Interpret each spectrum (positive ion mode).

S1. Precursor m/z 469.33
69.0706 [35](C5H9+)  81.0704 [67](C6H9+)  83.0861 [30]  93.0704 [49](C7H9+)  95.0859 [79](C7H11+)  105.0703 [31](C8H9+)  107.0859 [88](C8H11+)  109.1014 [68](C8H13+)  119.0858 [45](C9H11+)  121.1014 [100]  133.1011 [32]  135.1169 [45](C10H15+)  137.1327 [31]  147.1167 [32](C11H15+)  159.1168 [36](C12H15+)  173.1322 [31](C13H17+)  391.2638 [36]  469.3234 [35]
ID: C30H44O4, [M+H]+: C1(C)(C)C(=O)CCC2(C)C1CCC1(C)C2C(=O)CC2=C3CC(C)(C(=O)O)CCC3(C)CCC21C or an isomer (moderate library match). tR 5.2 min.

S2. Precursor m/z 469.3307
69.0705 [13](C5H9+)  81.0705 [30](C6H9+)  83.0860 [9]  93.0704 [18](C7H9+)  95.0860 [30](C7H11+)  105.0704 [9](C8H9+)  107.0860 [34](C8H11+)  109.1016 [24](C8H13+)  119.0859 [13](C9H11+)  121.1015 [26]  123.1170 [13](C9H15+)  133.1014 [13]  135.1171 [14](C10H15+)  137.1326 [10]  147.1170 [13](C11H15+)  159.1170 [13](C12H15+)  173.1329 [12](C13H17+)  469.3294 [100](C30H45O4+ (precursor))
ID: C30H44O4, [M+H]+: OC(=O)C1(C)CCC2(C)CCC3(C)C(=C2C1)CC(=O)C1C2(C)CCC(=O)C(C)(C)C2CCC13C or an isomer (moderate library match). tR 5.3 min.

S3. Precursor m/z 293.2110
55.0549 [65](C4H7+)  57.0706 [57](C4H9+)  67.0548 [64](C5H7+)  79.0547 [63](C6H7+)  81.0704 [60](C6H9+)  85.0653 [38]  93.0703 [54](C7H9+)  95.0495 [100](C6H7O+)  95.0860 [35](C7H11+)  105.0701 [45](C8H9+)  107.0494 [63](C7H7O+)  107.0858 [70](C8H11+)  109.1014 [36](C8H13+)  119.0857 [45](C9H11+)  133.1011 [35]  137.0961 [98](C9H13O+)  149.0960 [89](C10H13O+)  163.1115 [38](C11H15O+)
ID: C18H30O4, seen as [M+H-H2O]+: FA 18:3;O2. Compound class: fatty acid. tR 4.4 min.

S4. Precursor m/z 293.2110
55.0549 [44](C4H7+)  67.0547 [59](C5H7+)  69.0705 [43](C5H9+)  79.0547 [43](C6H7+)  81.0704 [100](C6H9+)  93.0703 [82](C7H9+)  95.0494 [61](C6H7O+)  95.0858 [76](C7H11+)  105.0703 [37](C8H9+)  107.0858 [82](C8H11+)  109.1012 [68](C8H13+)  119.0858 [46](C9H11+)  121.1014 [58]  125.0962 [38](C8H13O+)  131.0854 [44](C10H11+)  133.1013 [41]  149.0960 [61](C10H13O+)  163.1116 [47](C11H15O+)
ID: Lipid FA 18:3;O2 (C18H30O4, [M+H-H2O]+), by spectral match. tR 4.4 min.

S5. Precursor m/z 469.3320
63.9544 [68]  69.0706 [34](C5H9+)  81.0706 [62](C6H9+)  93.0703 [43](C7H9+)  95.0861 [83](C7H11+)  105.0702 [30](C8H9+)  107.0860 [100](C8H11+)  109.1016 [72](C8H13+)  119.0859 [36](C9H11+)  121.1015 [58]  123.0807 [34](C8H11O+)  123.1172 [33](C9H15+)  133.1016 [46]  135.1172 [38](C10H15+)  145.1018 [30](C11H13+)  147.1168 [33](C11H15+)  159.1165 [35](C12H15+)  173.1330 [28](C13H17+)
ID: Level 3: C30H44O4 | [M+H]+ | CC1(C(=O)O)CCC2(C)CCC3(C)C(=C2C1)CC(=O)C1C2(C)CCC(=O)C(C)(C)C2CCC13C or isomer. tR 5.0 min.

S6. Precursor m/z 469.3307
69.0706 [15](C5H9+)  81.0704 [30](C6H9+)  93.0701 [19](C7H9+)  95.0860 [35](C7H11+)  105.0701 [16](C8H9+)  107.0859 [39](C8H11+)  109.1015 [26](C8H13+)  119.0857 [16](C9H11+)  121.1013 [23]  123.1170 [13](C9H15+)  133.1015 [14]  135.1170 [18](C10H15+)  137.1327 [16](C10H17+)  159.1166 [14](C12H15+)  173.1327 [20](C13H17+)  355.2264 [100](C23H31O3+)  356.2294 [16]  451.3213 [18](C30H43O3+ loss of H2O)
ID: C30H45O4+ fits the precursor and fragments; [M+H]+ of C30H44O4. Structure not assigned. tR 4.8 min.

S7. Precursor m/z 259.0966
64.0378 [13]  123.0443 [8](C7H7O2+)  161.0598 [100](C10H9O2+ loss of C5H6O2)  162.0630 [6]  171.0803 [21](C12H11O+ loss of C3H4O3)  184.0517 [8]  185.0603 [9](C12H9O2+ loss of C3H6O2)  198.0675 [9]  199.0753 [27](C13H11O2+ loss of C2H4O2)  200.0818 [7]  203.1069 [15](C13H15O2+ loss of C2O2)  209.0596 [21](C14H9O2+ loss of CH6O2)  213.0911 [9](C14H13O2+ loss of CH2O2)  216.0779 [23](C13H12O3+•)  227.0703 [12](C14H11O3+ loss of CH4O)  231.1014 [79](C14H15O3+ loss of CO)  232.1053 [6]  259.0965 [63](C15H15O4+ (precursor))
ID: [M+H]+ of Yangonin (C15H14O4); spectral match. COc1ccc(C=Cc2cc(OC)cc(=O)o2)cc1. tR 4.9 min.

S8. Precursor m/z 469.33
63.9919 [62]  69.0705 [54](C5H9+)  81.0705 [74](C6H9+)  83.0861 [34]  93.0704 [40](C7H9+)  95.0860 [90](C7H11+)  107.0859 [94](C8H11+)  109.1015 [85](C8H13+)  119.0858 [53](C9H11+)  121.1015 [70]  133.1014 [47]  135.1170 [45](C10H15+)  137.1325 [46]  145.1016 [39](C11H13+)  147.1168 [32](C11H15+)  159.1170 [37](C12H15+)  451.3198 [46]  469.3321 [100](C30H45O4+ (precursor))
ID: Level 3: C30H44O4 | [M+H]+ | OC(=O)C1(C)CCC2(C)CCC3(C)C(=C2C1)CC(=O)C1C2(C)CCC(=O)C(C)(C)C2CCC13C or isomer. tR 5.4 min.

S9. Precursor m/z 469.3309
64.0106 [69]  69.0705 [40](C5H9+)  81.0704 [66](C6H9+)  83.0861 [30]  93.0702 [33](C7H9+)  95.0858 [81](C7H11+)  105.0702 [30](C8H9+)  107.0858 [100](C8H11+)  109.1014 [72](C8H13+)  119.0857 [51](C9H11+)  121.1014 [54]  123.1170 [38](C9H15+)  133.1012 [49]  135.1170 [44](C10H15+)  145.1013 [43](C11H13+)  147.1166 [34](C11H15+)  159.1162 [35](C12H15+)  173.1326 [36](C13H17+)
ID: Level 3: C30H44O4 | [M+H]+ | CC1(C(=O)O)CCC2(C)CCC3(C)C(=C2C1)CC(=O)C1C2(C)CCC(=O)C(C)(C)C2CCC13C or isomer. tR 4.9 min.

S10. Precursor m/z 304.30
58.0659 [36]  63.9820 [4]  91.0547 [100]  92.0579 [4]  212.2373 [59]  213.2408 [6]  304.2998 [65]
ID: No annotation. tR 5.3 min.

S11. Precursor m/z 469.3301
64.0164 [9]  69.0705 [6](C5H9+)  81.0704 [7](C6H9+)  93.0703 [8](C7H9+)  95.0859 [10](C7H11+)  105.0702 [3](C8H9+)  107.0858 [14](C8H11+)  109.1015 [8](C8H13+)  119.0855 [6](C9H11+)  121.1014 [12]  123.1171 [3](C9H15+)  133.1015 [5]  135.1170 [5](C10H15+)  145.1014 [3](C11H13+)  147.1168 [4](C11H15+)  159.1169 [4](C12H15+)  451.3186 [7]  469.3290 [100](C30H45O4+ (precursor))
ID: Level 3: C30H44O4 | [M+H]+ | CC1(C(=O)O)CCC2(C)CCC3(C)C(=C2C1)CC(=O)C1C2(C)CCC(=O)C(C)(C)C2CCC13C or isomer. tR 5.3 min.

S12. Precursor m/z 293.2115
55.0551 [12](C4H7+)  67.0550 [20](C5H7+)  69.0706 [20](C5H9+)  79.0549 [19](C6H7+)  81.0705 [32](C6H9+)  91.0548 [18](C7H7+)  93.0704 [28](C7H9+)  95.0496 [15](C6H7O+)  95.0861 [32](C7H11+)  105.0704 [18](C8H9+)  107.0860 [18](C8H11+)  109.1016 [14](C8H13+)  119.0859 [16](C9H11+)  121.1014 [16]  133.1012 [16]  151.1121 [15](C10H15O+)  275.2011 [15](C18H27O2+ loss of H2O)  293.2113 [100](C18H29O3+ (precursor))
ID: C18H30O4, seen as [M+H-H2O]+: FA 18:3;O2. tR 5.4 min.

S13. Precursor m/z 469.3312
69.0703 [37](C5H9+)  81.0704 [56](C6H9+)  93.0701 [43](C7H9+)  95.0860 [79](C7H11+)  107.0858 [100](C8H11+)  109.1015 [71](C8H13+)  119.0856 [44](C9H11+)  121.1013 [49]  123.0805 [33](C8H11O+)  133.1010 [41]  135.1167 [35](C10H15+)  137.1326 [31]  145.1012 [30](C11H13+)  147.1167 [47](C11H15+)  157.1008 [36](C12H13+)  159.1167 [35](C12H15+)  161.1320 [35](C12H17+)  173.1324 [33](C13H17+)
ID: [M+H]+ of C30H44O4; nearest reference CC1(C(=O)O)CCC2(C)CCC3(C)C(=C2C1)CC(=O)C1C2(C)CCC(=O)C(C)(C)C2CCC13C, or a close isomer. tR 4.4 min.

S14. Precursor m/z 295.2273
55.0549 [54](C4H7+)  67.0550 [76](C5H7+)  69.0705 [87](C5H9+)  71.0860 [37](C5H11+)  79.0547 [46](C6H7+)  81.0704 [100](C6H9+)  83.0860 [47](C6H11+)  85.1018 [39](C6H13+)  93.0704 [78](C7H9+)  95.0859 [78](C7H11+)  97.1018 [35](C7H13+)  107.0859 [51](C8H11+)  109.1015 [60](C8H13+)  119.0855 [42](C9H11+)  121.1015 [49]  133.1013 [50]  165.1276 [53](C11H17O+)  277.2165 [43](C18H29O2+ loss of H2O)
ID: [M+H]+ of FA 18:3;O, C18H30O3; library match, given at the level the spectrum supports. tR 5.1 min.

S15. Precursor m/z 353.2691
67.0549 [73](C5H7+)  79.0548 [37](C6H7+)  81.0705 [100](C6H9+)  91.0546 [20](C7H7+)  93.0704 [64](C7H9+)  95.0860 [85](C7H11+)  105.0705 [20](C8H9+)  107.0859 [63](C8H11+)  109.1016 [49](C8H13+)  119.0859 [22](C9H11+)  121.1014 [55]  131.0859 [27](C10H11+)  135.1171 [47](C10H15+)  147.1170 [26](C11H15+)  149.1324 [30](C11H17+)  159.1172 [22](C12H15+)  173.1327 [22](C13H17+)  261.2218 [26](C18H29O+ loss of C3H8O3)
ID: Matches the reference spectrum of MG 18:3: C21H36O4, ion [M+H]+. Class: monoacylglycerol. tR 5.4 min.

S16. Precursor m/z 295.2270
57.0706 [82](C4H9+)  67.0548 [85](C5H7+)  69.0705 [60](C5H9+)  71.0861 [66](C5H11+)  79.0548 [54](C6H7+)  81.0704 [100](C6H9+)  83.0859 [59](C6H11+)  85.0289 [95]  93.0702 [77](C7H9+)  95.0859 [79](C7H11+)  97.1015 [51](C7H13+)  101.0237 [64]  107.0859 [68](C8H11+)  109.1014 [58](C8H13+)  121.1013 [66]  135.1169 [49](C10H15+)  151.1119 [61](C10H15O+)  221.1175 [52]
ID: [M+H]+ of C18H30O3. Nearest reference: FA 18:3;O; the fit is partial. (fatty acid). tR 4.7 min.

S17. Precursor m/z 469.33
64.0404 [22]  69.0706 [23](C5H9+)  81.0705 [26](C6H9+)  93.0704 [21](C7H9+)  95.0861 [37](C7H11+)  105.0702 [12](C8H9+)  107.0860 [35](C8H11+)  109.1017 [34](C8H13+)  119.0859 [19](C9H11+)  121.1016 [28]  133.1014 [19]  135.1170 [18](C10H15+)  137.1328 [18]  145.1019 [13](C11H13+)  147.1172 [14](C11H15+)  159.1167 [16](C12H15+)  171.1172 [13](C13H15+)  469.3305 [100](C30H45O4+ (precursor))
ID: Level 3: C30H44O4 | [M+H]+ | CC1(C(=O)O)CCC2(C)CCC3(C)C(=C2C1)CC(=O)C1C2(C)CCC(=O)C(C)(C)C2CCC13C or isomer. tR 5.1 min.

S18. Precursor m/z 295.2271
67.0549 [100](C5H7+)  69.0705 [64](C5H9+)  71.0862 [91](C5H11+)  79.0548 [65](C6H7+)  81.0705 [84](C6H9+)  93.0704 [95](C7H9+)  95.0496 [44](C6H7O+)  95.0861 [69](C7H11+)  97.1016 [42](C7H13+)  99.0809 [66](C6H11O+)  107.0860 [52](C8H11+)  109.1015 [59](C8H13+)  119.0858 [44](C9H11+)  121.1015 [64]  133.1014 [42]  137.0960 [53](C9H13O+)  151.1118 [77](C10H15O+)  277.2165 [80](C18H29O2+ loss of H2O)
ID: C18H30O3, seen as [M+H]+: FA 18:3;O. tR 5.2 min.

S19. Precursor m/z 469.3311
69.0706 [39](C5H9+)  81.0703 [74](C6H9+)  83.0859 [41]  93.0703 [64](C7H9+)  95.0859 [89](C7H11+)  105.0702 [42](C8H9+)  107.0858 [100](C8H11+)  109.1014 [83](C8H13+)  119.0857 [62](C9H11+)  121.1014 [76]  133.1010 [48]  135.0806 [37](C9H11O+)  135.1167 [37](C10H15+)  137.1324 [34]  145.1013 [40](C11H13+)  147.1167 [40](C11H15+)  159.1164 [37](C12H15+)  175.1481 [74](C13H19+)
ID: C30H44O4, [M+H]+: CC1(C(=O)O)CCC2(C)CCC3(C)C(=C2C1)CC(=O)C1C2(C)CCC(=O)C(C)(C)C2CCC13C or an isomer (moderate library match). tR 4.9 min.

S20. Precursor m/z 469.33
64.0142 [49]  69.0704 [43](C5H9+)  81.0704 [65](C6H9+)  83.0861 [34]  93.0704 [35](C7H9+)  95.0859 [86](C7H11+)  107.0858 [100](C8H11+)  109.1014 [69](C8H13+)  119.0857 [45](C9H11+)  121.1011 [58]  123.0805 [31](C8H11O+)  123.1170 [33](C9H15+)  133.1012 [40]  135.1168 [39](C10H15+)  137.1325 [39]  157.1011 [30](C12H13+)  159.1168 [29](C12H15+)  173.1327 [30](C13H17+)
ID: [M+H]+ of C30H44O4; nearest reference CC1(C(=O)O)CCC2(C)CCC3(C)C(=C2C1)CC(=O)C1C2(C)CCC(=O)C(C)(C)C2CCC13C, or a close isomer. tR 5.2 min.

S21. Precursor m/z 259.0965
63.9387 [29]  123.0443 [10](C7H7O2+)  161.0596 [100](C10H9O2+ loss of C5H6O2)  171.0804 [95](C12H11O+ loss of C3H4O3)  175.0754 [10]  184.0523 [11](C12H8O2+•)  185.0597 [15](C12H9O2+ loss of C3H6O2)  198.0664 [14]  199.0753 [59](C13H11O2+ loss of C2H4O2)  203.1064 [17](C13H15O2+ loss of C2O2)  207.8752 [16]  209.0596 [27](C14H9O2+ loss of CH6O2)  213.0905 [13]  216.0779 [28](C13H12O3+•)  225.8857 [10]  227.0701 [55](C14H11O3+ loss of CH4O)  231.1015 [84](C14H15O3+ loss of CO)  259.0959 [65](C15H15O4+ (precursor))
ID: Level 2: Yangonin | C15H14O4 | [M+H]+ | COc1ccc(C=Cc2cc(OC)cc(=O)o2)cc1. (Phenylpropanoids and polyketides > Kavalactones). tR 4.4 min.

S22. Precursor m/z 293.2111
55.0549 [44](C4H7+)  57.0706 [31]  67.0548 [45](C5H7+)  69.0705 [48](C5H9+)  79.0546 [44](C6H7+)  81.0703 [53](C6H9+)  93.0703 [50](C7H9+)  95.0495 [100](C6H7O+)  95.0858 [33](C7H11+)  105.0702 [36](C8H9+)  107.0494 [46](C7H7O+)  107.0858 [56](C8H11+)  109.1013 [37](C8H13+)  119.0858 [33](C9H11+)  133.1013 [32]  137.0960 [66](C9H13O+)  149.0961 [60](C10H13O+)  163.1115 [33](C11H15O+)
ID: C18H30O4, seen as [M+H-H2O]+: FA 18:3;O2. The places of the oxygens and of any double bond are not determined. Belongs to fatty acid. tR 4.4 min.

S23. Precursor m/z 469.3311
69.0705 [40](C5H9+)  81.0704 [67](C6H9+)  83.0859 [30]  93.0703 [44](C7H9+)  95.0860 [70](C7H11+)  105.0698 [34](C8H9+)  107.0856 [100](C8H11+)  109.1014 [79](C8H13+)  119.0859 [42](C9H11+)  121.1013 [57]  133.1012 [39]  135.0804 [30](C9H11O+)  135.1167 [42](C10H15+)  145.1015 [37](C11H13+)  147.1167 [46](C11H15+)  149.1324 [28](C11H17+)  159.1170 [35](C12H15+)  173.1324 [27](C13H17+)
ID: Level 3: C30H44O4 | [M+H]+ | CC1(C(=O)O)CCC2(C)CCC3(C)C(=C2C1)CC(=O)C1C2(C)CCC(=O)C(C)(C)C2CCC13C or isomer. tR 4.6 min.

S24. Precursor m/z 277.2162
55.0550 [24](C4H7+)  67.0549 [47](C5H7+)  69.0705 [31](C5H9+)  71.0861 [27](C5H11+)  79.0547 [51](C6H7+)  81.0704 [58](C6H9+)  93.0703 [100](C7H9+)  95.0859 [48](C7H11+)  105.0702 [27](C8H9+)  107.0858 [75](C8H11+)  109.1015 [46](C8H13+)  119.0856 [28](C9H11+)  121.1014 [57]  133.1012 [28]  135.0440 [34]  135.1168 [59](C10H15+)  149.1324 [24](C11H17+)  277.2157 [39](C18H29O2+ (precursor))
ID: [M+H]+ of FA 18:4, C18H28O2; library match, given at the level the spectrum supports. tR 4.5 min.

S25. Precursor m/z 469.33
69.0706 [40](C5H9+)  81.0704 [59](C6H9+)  83.0862 [31]  93.0704 [50](C7H9+)  95.0860 [72](C7H11+)  105.0705 [34](C8H9+)  107.0859 [100](C8H11+)  109.1015 [63](C8H13+)  119.0859 [56](C9H11+)  121.1014 [58]  123.0807 [29](C8H11O+)  133.1012 [51]  135.1170 [36](C10H15+)  145.1013 [32](C11H13+)  147.1170 [35](C11H15+)  159.1171 [43](C12H15+)  173.1327 [32](C13H17+)  175.1481 [58](C13H19+)
ID: C30H44O4, [M+H]+: CC1(C(=O)O)CCC2(C)CCC3(C)C(=C2C1)CC(=O)C1C2(C)CCC(=O)C(C)(C)C2CCC13C or an isomer (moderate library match). tR 5.1 min.

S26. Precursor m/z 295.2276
55.0552 [48](C4H7+)  57.0707 [32](C4H9+)  67.0551 [82](C5H7+)  69.0707 [56](C5H9+)  71.0862 [34](C5H11+)  79.0550 [45](C6H7+)  81.0706 [100](C6H9+)  83.0863 [58](C6H11+)  93.0706 [84](C7H9+)  95.0862 [81](C7H11+)  97.1017 [35](C7H13+)  107.0862 [62](C8H11+)  109.1018 [54](C8H13+)  121.1018 [41]  133.1017 [35]  139.1119 [31]  151.1124 [33](C10H15O+)  234.9891 [33]
ID: Lipid FA 18:3;O (C18H30O3, [M+H]+), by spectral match. (fatty acid). tR 5.0 min.

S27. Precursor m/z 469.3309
69.0705 [37](C5H9+)  81.0703 [59](C6H9+)  83.0860 [32]  93.0703 [44](C7H9+)  95.0860 [78](C7H11+)  105.0702 [31](C8H9+)  107.0859 [100](C8H11+)  109.1014 [62](C8H13+)  119.0857 [45](C9H11+)  121.1013 [58]  123.1168 [37](C9H15+)  133.1015 [39]  135.1170 [44](C10H15+)  137.1323 [37]  147.1169 [47](C11H15+)  159.1169 [38](C12H15+)  171.1164 [30](C13H15+)  173.1321 [36](C13H17+)
ID: [M+H]+ of C30H44O4; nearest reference CC1(C(=O)O)CCC2(C)CCC3(C)C(=C2C1)CC(=O)C1C2(C)CCC(=O)C(C)(C)C2CCC13C, or a close isomer. tR 4.8 min.

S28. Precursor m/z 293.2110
55.0549 [73](C4H7+)  63.9830 [86]  67.0549 [79](C5H7+)  69.0705 [47](C5H9+)  81.0704 [97](C6H9+)  83.0861 [52](C6H11+)  93.0702 [57](C7H9+)  95.0495 [94](C6H7O+)  95.0859 [100](C7H11+)  105.0702 [51](C8H9+)  107.0858 [87](C8H11+)  109.1013 [57](C8H13+)  119.0858 [64](C9H11+)  133.1011 [46]  137.0960 [76](C9H13O+)  149.0959 [51](C10H13O+)  151.1115 [54](C10H15O+)  275.1998 [59]
ID: Lipid FA 18:3;O2 (C18H30O4, [M+H-H2O]+), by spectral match. tR 4.6 min.

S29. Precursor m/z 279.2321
55.0550 [12](C4H7+)  67.0549 [76](C5H7+)  69.0705 [26](C5H9+)  79.0548 [15](C6H7+)  81.0704 [100](C6H9+)  83.0860 [12](C6H11+)  93.0703 [26](C7H9+)  95.0859 [84](C7H11+)  107.0858 [22](C8H11+)  109.1015 [38](C8H13+)  121.1013 [18]  123.1170 [20](C9H15+)  135.1169 [15](C10H15+)  137.1325 [15](C10H17+)  149.0233 [19]  149.1326 [10](C11H17+)  173.1322 [10]  279.2314 [10](C18H31O2+ (precursor))
ID: C18H32O3, seen as [M+H-H2O]+: FA 18:2;O. tR 5.0 min.

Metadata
Species: Euphorbiaceae
Acquired on: Q-Exactive Plus
Preparation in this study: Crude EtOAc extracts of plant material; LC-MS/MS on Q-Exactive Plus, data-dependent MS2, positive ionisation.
Material: plant crude extract
Extract: ethyl acetate
Setting: New Caledonia
Method: Q-Exactive Plus, ddMS2, positive mode
Study: New Caledonian Euphorbiaceae part2
